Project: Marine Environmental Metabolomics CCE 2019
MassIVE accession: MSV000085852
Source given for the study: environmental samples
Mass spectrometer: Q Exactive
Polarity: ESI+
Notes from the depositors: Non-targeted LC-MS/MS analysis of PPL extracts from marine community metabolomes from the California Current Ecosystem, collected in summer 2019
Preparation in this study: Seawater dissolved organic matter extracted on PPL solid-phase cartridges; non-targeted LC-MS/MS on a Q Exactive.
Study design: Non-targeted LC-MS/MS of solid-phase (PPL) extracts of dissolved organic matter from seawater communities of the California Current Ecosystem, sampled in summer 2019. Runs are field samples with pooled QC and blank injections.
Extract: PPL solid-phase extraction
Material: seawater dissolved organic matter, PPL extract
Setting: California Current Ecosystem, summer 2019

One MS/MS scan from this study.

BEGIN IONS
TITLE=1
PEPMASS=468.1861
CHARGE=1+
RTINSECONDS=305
202.180 100 C11H24NO2+
433.145 49
451.158 29
387.142 27
415.130 26
373.129 21 C20H21O7+ (C2H9NO3 lost)
419.133 20 C21H23O9+ (CH7NO lost)
405.154 18 C21H25O8+ (CH5NO2 lost)
327.123 18 C19H19O5+
355.118 17 C20H19O6+
468.180 16
415.178 15
369.131 15
401.120 15
341.139 14 C20H21O5+
313.108 13
359.149 13 C20H23O6+
345.134 13 C19H21O6+
END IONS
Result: Composition C22H30NO10+; not identified further. Another ion of the same compound would help confirm this.
